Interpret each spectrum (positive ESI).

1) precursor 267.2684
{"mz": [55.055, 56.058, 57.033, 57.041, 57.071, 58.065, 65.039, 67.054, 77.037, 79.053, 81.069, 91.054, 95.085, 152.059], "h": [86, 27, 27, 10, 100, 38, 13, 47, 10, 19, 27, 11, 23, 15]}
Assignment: The ion is C18H35O+. RT = 449 s.
Assigned peaks: 55.055: C4H7+; 57.033: C3H5O+; 57.071: C4H9+; 65.039: C5H5+; 67.054: C5H7+; 79.053: C6H7+; 81.069: C6H9+; 95.085: C7H11+

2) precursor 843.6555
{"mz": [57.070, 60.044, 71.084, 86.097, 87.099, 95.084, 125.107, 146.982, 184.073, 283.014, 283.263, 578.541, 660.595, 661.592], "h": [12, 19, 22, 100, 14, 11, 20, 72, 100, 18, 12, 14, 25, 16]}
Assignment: The ion is C45H93N2NaO8P+. This ion alone may not settle the call. RT = 403 s.
Assigned peaks: 57.070: C4H9+; 60.044: C2H6NO+; 86.097: C5H12N+; 125.107: C7H13N2+; 146.982: C2H5NaO4P+; 283.263: C18H35O2+

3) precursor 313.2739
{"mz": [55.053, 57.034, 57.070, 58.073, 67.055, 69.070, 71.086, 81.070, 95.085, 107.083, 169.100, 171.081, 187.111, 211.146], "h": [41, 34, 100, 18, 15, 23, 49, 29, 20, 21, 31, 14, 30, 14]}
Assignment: The ion is C19H37O3+. RT = 380 s.
Assigned peaks: 55.053: C4H7+; 57.034: C3H5O+; 57.070: C4H9+; 69.070: C5H9+; 71.086: C5H11+; 81.070: C6H9+; 95.085: C7H11+

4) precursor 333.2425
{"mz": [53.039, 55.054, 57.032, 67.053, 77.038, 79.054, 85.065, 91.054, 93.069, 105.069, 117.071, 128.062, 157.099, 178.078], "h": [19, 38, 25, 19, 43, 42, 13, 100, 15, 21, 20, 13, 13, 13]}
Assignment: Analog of Dihydrotestosterone (CC12CCC3C(CCC4CC(=O)CCC43C)C1CCC2O); mass difference +42.0106, +C2H2O. So [M+H]+ of C21H32O3. The link is tentative. RT = 350 s.
Assigned peaks: 53.039: C4H5+; 55.054: C4H7+; 67.053: C5H7+; 77.038: C6H5+; 79.054: C6H7+; 91.054: C7H7+; 93.069: C7H9+; 117.071: C9H9+; 128.062: C10H8+•

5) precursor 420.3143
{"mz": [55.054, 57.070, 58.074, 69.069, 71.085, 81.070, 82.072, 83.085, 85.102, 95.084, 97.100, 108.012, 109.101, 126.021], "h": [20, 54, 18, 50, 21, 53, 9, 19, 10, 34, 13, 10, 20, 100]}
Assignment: Likely formula C22H45NO4S ([M+H]+, ion C22H46NO4S+). RT = 390 s.
Assigned peaks: 55.054: C4H7+; 57.070: C4H9+; 69.069: C5H9+; 71.085: C5H11+; 81.070: C6H9+; 83.085: C6H11+; 108.012: C2H6NO2S+; 109.101: C8H13+; 126.021: C2H8NO3S+

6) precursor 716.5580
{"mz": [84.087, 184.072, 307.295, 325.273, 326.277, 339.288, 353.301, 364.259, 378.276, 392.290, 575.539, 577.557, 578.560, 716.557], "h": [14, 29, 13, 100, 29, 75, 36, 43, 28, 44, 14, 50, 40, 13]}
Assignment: The ion is C40H79NO7P+. Class: Glycerophospholipids. RT = 442 s.
Assigned peaks: 184.072: C9H12O4+•; 325.273: C20H37O3+; 339.288: C21H39O3+; 364.259: C18H39NO4P+; 378.276: C19H41NO4P+; 392.290: C20H43NO4P+; 575.539: C38H71O3+; 577.557: C38H73O3+; 716.557: C40H79NO7P+ (precursor)

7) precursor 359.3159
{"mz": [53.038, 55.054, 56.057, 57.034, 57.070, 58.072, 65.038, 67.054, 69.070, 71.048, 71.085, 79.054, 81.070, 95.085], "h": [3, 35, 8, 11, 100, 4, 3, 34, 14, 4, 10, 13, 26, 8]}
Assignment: C21H42O4, [M+H]+: MG 18:0 or an isomer (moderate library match). Branching and the place of the chain on the backbone are not determined. (monoacylglycerol). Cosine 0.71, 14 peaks. RT = 450 s.
Assigned peaks: 55.054: C4H7+; 57.034: C3H5O+; 57.070: C4H9+; 67.054: C5H7+; 69.070: C5H9+; 71.048: C4H7O+; 71.085: C5H11+; 79.054: C6H7+; 81.070: C6H9+; 95.085: C7H11+

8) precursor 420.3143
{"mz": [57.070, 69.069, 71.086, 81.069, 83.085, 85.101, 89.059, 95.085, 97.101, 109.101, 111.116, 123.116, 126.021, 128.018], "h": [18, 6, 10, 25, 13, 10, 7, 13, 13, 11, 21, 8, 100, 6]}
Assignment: Likely formula C22H45NO4S ([M+H]+, ion C22H46NO4S+). RT = 390 s.
Assigned peaks: 57.070: C4H9+; 69.069: C5H9+; 71.086: C5H11+; 81.069: C6H9+; 83.085: C6H11+; 85.101: C6H13+; 95.085: C7H11+; 97.101: C7H13+; 109.101: C8H13+; 123.116: C9H15+; 126.021: C2H8NO3S+

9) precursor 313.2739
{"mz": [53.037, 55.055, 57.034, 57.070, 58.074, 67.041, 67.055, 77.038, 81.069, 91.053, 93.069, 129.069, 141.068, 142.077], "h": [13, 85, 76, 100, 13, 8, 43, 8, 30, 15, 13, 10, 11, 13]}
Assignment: The ion is C19H37O3+. RT = 376 s.
Assigned peaks: 55.055: C4H7+; 57.034: C3H5O+; 57.070: C4H9+; 67.055: C5H7+; 77.038: C6H5+; 81.069: C6H9+; 91.053: C7H7+
Possible structures for C19H36O3 [M+H]+ (probability): Glycidyl Palmitate, CCCCCCCCCCCCCCCC(=O)OCC1CO1, p=0.09; something else, p=0.91

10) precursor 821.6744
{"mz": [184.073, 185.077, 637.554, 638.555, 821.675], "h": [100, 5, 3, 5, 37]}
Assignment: The ion is C45H94N2O8P+. RT = 412 s.
Assigned peaks: 184.073: C5H15NO4P+; 821.675: C45H94N2O8P+ (precursor)

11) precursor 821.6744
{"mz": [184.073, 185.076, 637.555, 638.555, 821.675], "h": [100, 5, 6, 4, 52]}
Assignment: The ion is C45H94N2O8P+. RT = 430 s.
Assigned peaks: 184.073: C5H15NO4P+; 637.555: C36H78O6P+; 821.675: C45H94N2O8P+ (precursor)

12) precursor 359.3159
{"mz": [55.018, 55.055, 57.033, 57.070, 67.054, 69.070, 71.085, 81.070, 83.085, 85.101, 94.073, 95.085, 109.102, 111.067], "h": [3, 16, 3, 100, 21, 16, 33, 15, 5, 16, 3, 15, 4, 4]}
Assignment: [M+H]+ of MG 18:0, C21H42O4. RT = 447 s.
Assigned peaks: 55.055: C4H7+; 57.070: C4H9+; 67.054: C5H7+; 69.070: C5H9+; 71.085: C5H11+; 81.070: C6H9+; 83.085: C6H11+; 85.101: C6H13+; 95.085: C7H11+; 109.102: C8H13+

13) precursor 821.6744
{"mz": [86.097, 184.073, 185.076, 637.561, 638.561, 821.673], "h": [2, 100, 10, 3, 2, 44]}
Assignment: The ion is C45H94N2O8P+. Class: Glycerophospholipids. RT = 391 s.
Assigned peaks: 184.073: C5H15NO4P+; 821.673: C45H94N2O8P+ (precursor)

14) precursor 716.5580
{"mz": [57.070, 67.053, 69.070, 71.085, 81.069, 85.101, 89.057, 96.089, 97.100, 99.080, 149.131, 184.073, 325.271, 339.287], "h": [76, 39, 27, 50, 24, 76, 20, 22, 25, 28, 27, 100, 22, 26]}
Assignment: Lipid: PC O-32:2 (C40H78NO7P, [M+H]+). RT = 442 s.
Assigned peaks: 57.070: C4H9+; 69.070: C5H9+; 71.085: C5H11+; 85.101: C6H13+; 97.100: C7H13+; 99.080: C6H11O+; 184.073: C5H15NO4P+; 339.287: C21H39O3+

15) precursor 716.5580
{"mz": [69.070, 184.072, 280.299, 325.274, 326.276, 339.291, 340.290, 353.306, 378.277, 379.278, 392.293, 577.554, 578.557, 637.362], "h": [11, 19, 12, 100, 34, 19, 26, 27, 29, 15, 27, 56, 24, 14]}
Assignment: The ion is C40H79NO7P+. Class: Glycerophospholipids. RT = 439 s.
Assigned peaks: 69.070: C5H9+; 184.072: C5H15NO4P+; 280.299: C19H38N+; 325.274: C20H37O3+; 339.291: C21H39O3+; 353.306: C22H41O3+; 577.554: C38H73O3+

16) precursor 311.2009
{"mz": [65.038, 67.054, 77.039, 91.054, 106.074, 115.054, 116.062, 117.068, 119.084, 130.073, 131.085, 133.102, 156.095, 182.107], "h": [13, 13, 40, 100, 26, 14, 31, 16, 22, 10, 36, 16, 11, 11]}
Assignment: The ion is C21H27O2+. RT = 387 s.
Assigned peaks: 65.038: C5H5+; 67.054: C5H7+; 77.039: C6H5+; 91.054: C7H7+; 115.054: C9H7+; 116.062: C9H8+•; 131.085: C10H11+; 133.102: C10H13+
Possible structures for C21H26O2 [M+H]+ (probability): Gestodene, C#CC1(O)C=CC2C3CCC4=CC(=O)CCC4C3CCC21CC, p=0.24; something else, p=0.76

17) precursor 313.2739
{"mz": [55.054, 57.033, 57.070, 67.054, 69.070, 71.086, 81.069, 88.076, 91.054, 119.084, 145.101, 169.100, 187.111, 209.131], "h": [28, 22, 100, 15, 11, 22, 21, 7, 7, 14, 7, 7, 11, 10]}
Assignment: The ion is C19H37O3+. RT = 363 s.
Assigned peaks: 55.054: C4H7+; 57.033: C3H5O+; 57.070: C4H9+; 67.054: C5H7+; 69.070: C5H9+; 71.086: C5H11+; 81.069: C6H9+; 91.054: C7H7+; 145.101: C11H13+

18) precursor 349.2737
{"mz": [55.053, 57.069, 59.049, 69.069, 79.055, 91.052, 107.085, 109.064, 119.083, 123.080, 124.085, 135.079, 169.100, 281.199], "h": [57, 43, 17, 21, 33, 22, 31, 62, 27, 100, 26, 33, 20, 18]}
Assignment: The ion is C22H37O3+. RT = 406 s.
Assigned peaks: 55.053: C4H7+; 57.069: C4H9+; 59.049: C3H7O+; 107.085: C8H11+; 109.064: C7H9O+; 123.080: C8H11O+; 135.079: C9H11O+; 169.100: C13H13+
Possible structures for C22H36O3 [M+H]+ (probability): 12,15-Epoxy-13,14-dimethyleicosa-10,12,14-trienoic acid, CCCCCc1oc(C=CCCCCCCCCC(=O)O)c(C)c1C, p=0.13; CCCC=Cc1oc(CCCCCCCCCCC(=O)O)c(C)c1C, p=0.08; something else, p=0.79

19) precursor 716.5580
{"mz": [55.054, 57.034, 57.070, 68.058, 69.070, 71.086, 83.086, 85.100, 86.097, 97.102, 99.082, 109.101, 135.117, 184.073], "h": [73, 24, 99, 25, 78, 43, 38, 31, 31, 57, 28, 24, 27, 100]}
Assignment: Lipid: PC O-32:2 (C40H78NO7P, [M+H]+). Sum composition; the individual chains are not resolved. RT = 442 s.
Assigned peaks: 55.054: C4H7+; 57.034: C3H5O+; 57.070: C4H9+; 69.070: C5H9+; 71.086: C5H11+; 83.086: C6H11+; 86.097: C5H12N+; 97.102: C7H13+; 109.101: C8H13+; 135.117: C10H15+; 184.073: C5H15NO4P+

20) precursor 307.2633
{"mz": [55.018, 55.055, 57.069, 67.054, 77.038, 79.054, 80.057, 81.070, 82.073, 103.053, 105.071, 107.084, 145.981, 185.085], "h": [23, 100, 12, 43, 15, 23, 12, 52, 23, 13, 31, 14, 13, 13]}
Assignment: The ion is C20H35O2+. RT = 359 s.
Assigned peaks: 55.018: C3H3O+; 55.055: C4H7+; 67.054: C5H7+; 77.038: C6H5+; 79.054: C6H7+; 81.070: C6H9+; 105.071: C8H9+

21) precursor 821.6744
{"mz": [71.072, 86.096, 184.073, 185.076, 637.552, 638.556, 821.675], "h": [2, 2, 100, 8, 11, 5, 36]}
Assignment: The ion is C45H94N2O8P+. Class: Glycerophospholipids. RT = 450 s.
Assigned peaks: 184.073: C5H15NO4P+; 637.552: C36H78O6P+; 821.675: C45H94N2O8P+ (precursor)

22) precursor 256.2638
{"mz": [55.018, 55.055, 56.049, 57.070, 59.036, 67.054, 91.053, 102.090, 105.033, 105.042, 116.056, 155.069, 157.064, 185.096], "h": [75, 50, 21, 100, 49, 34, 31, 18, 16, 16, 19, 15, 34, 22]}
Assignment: The ion is C16H34NO+. RT = 355 s.
Assigned peaks: 55.018: C3H3O+; 55.055: C4H7+; 56.049: C3H6N+; 57.070: C4H9+; 67.054: C5H7+; 102.090: C5H12NO+
Possible structures for C16H33NO [M+H]+ (probability): Palmitamide, CCCCCCCCCCCCCCCC(N)=O, p=0.06; something else, p=0.94

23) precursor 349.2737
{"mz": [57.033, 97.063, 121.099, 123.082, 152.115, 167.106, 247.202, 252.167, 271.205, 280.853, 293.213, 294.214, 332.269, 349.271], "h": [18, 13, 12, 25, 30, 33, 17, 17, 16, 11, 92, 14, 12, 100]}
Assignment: The ion is C22H37O3+. RT = 407 s.
Assigned peaks: 57.033: C3H5O+; 167.106: C10H15O2+; 271.205: C19H27O+ loss of C3H10O2; 293.213: C18H29O3+ loss of C4H8; 332.269: C22H36O2+•; 349.271: C22H37O3+ (precursor)

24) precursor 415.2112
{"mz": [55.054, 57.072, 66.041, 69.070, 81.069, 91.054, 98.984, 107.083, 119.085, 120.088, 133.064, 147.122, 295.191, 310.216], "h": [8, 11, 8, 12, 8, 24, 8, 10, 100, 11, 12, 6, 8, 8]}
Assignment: The ion is C24H31O6+. RT = 397 s.
Assigned peaks: 55.054: C4H7+; 69.070: C5H9+; 91.054: C7H7+; 119.085: C9H11+; 133.064: C9H9O+; 295.191: C17H27O4+

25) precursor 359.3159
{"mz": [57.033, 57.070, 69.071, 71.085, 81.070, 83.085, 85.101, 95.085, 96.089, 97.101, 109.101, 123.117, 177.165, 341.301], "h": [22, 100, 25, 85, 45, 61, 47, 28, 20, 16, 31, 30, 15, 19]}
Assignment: MG 18:0, C21H42O4, [M+H]+ (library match). The spectrum gives chain length, not branching or attachment site. RT = 453 s.
Assigned peaks: 57.033: C3H5O+; 57.070: C4H9+; 71.085: C5H11+; 81.070: C6H9+; 83.085: C6H11+; 85.101: C6H13+; 95.085: C7H11+; 97.101: C7H13+; 109.101: C8H13+; 123.117: C9H15+

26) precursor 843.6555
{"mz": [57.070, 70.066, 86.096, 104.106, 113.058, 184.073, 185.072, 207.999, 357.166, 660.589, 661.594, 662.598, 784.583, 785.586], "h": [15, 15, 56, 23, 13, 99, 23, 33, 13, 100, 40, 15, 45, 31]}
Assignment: The ion is C45H93N2NaO8P+. RT = 419 s.
Assigned peaks: 57.070: C4H9+; 70.066: C4H8N+; 86.096: C5H12N+; 207.999: C3H8NNaO6P+; 784.583: C42H84NNaO8P+ loss of C3H9N

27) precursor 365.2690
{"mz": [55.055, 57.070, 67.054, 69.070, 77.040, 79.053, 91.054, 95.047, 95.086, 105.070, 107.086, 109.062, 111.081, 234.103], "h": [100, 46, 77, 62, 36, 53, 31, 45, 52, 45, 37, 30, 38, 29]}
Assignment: The ion is C22H37O4+. RT = 353 s.
Assigned peaks: 55.055: C4H7+; 57.070: C4H9+; 67.054: C5H7+; 69.070: C5H9+; 79.053: C6H7+; 91.054: C7H7+; 95.086: C7H11+; 105.070: C8H9+; 107.086: C8H11+; 111.081: C7H11O+

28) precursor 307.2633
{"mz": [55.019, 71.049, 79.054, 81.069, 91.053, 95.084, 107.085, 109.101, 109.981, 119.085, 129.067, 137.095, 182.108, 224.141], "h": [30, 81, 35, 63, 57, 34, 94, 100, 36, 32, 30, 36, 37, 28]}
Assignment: The ion is C20H35O2+. RT = 364 s.
Assigned peaks: 55.019: C3H3O+; 71.049: C4H7O+; 79.054: C6H7+; 81.069: C6H9+; 107.085: C8H11+; 109.101: C8H13+; 119.085: C9H11+

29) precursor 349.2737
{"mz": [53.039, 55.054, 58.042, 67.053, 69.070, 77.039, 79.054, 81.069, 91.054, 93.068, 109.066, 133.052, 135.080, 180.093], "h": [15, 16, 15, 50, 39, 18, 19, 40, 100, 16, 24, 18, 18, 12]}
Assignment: The ion is C22H37O3+. RT = 407 s.
Assigned peaks: 53.039: C4H5+; 55.054: C4H7+; 69.070: C5H9+; 77.039: C6H5+; 79.054: C6H7+; 81.069: C6H9+; 91.054: C7H7+; 109.066: C7H9O+; 135.080: C9H11O+

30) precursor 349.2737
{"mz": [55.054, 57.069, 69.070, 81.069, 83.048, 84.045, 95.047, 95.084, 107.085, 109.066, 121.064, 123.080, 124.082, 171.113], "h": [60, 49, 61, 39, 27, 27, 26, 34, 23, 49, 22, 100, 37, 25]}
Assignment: The ion is C22H37O3+. RT = 407 s.
Assigned peaks: 55.054: C4H7+; 57.069: C4H9+; 69.070: C5H9+; 81.069: C6H9+; 107.085: C8H11+; 109.066: C7H9O+; 121.064: C8H9O+; 123.080: C8H11O+

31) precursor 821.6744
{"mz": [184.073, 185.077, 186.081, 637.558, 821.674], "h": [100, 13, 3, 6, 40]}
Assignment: The ion is C45H94N2O8P+. Class: Glycerophospholipids. RT = 371 s.
Assigned peaks: 184.073: C5H15NO4P+; 821.674: C45H94N2O8P+ (precursor)

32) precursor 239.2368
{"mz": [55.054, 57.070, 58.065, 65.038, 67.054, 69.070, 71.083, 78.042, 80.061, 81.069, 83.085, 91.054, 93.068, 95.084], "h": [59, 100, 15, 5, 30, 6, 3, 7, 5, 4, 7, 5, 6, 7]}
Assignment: The ion is C16H31O+. RT = 377 s.
Assigned peaks: 55.054: C4H7+; 57.070: C4H9+; 65.038: C5H5+; 67.054: C5H7+; 69.070: C5H9+; 81.069: C6H9+; 83.085: C6H11+

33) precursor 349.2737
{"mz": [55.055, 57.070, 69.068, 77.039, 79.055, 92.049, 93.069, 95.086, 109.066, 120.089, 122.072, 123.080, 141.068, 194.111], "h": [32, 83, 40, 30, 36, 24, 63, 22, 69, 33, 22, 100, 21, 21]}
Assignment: The ion is C22H37O3+. RT = 404 s.
Assigned peaks: 55.055: C4H7+; 57.070: C4H9+; 77.039: C6H5+; 79.055: C6H7+; 95.086: C7H11+; 109.066: C7H9O+; 122.072: C8H10O+•; 123.080: C8H11O+

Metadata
Species: Tunicata
Mass spectrometer: 6545 Q-TOF LC/MS
Preparation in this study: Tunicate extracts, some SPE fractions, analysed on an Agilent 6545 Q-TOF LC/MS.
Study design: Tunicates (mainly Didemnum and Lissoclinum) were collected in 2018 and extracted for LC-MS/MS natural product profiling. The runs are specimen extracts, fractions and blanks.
Material: tunicate
Method: Agilent 6545 Q-TOF LC/MS
Project: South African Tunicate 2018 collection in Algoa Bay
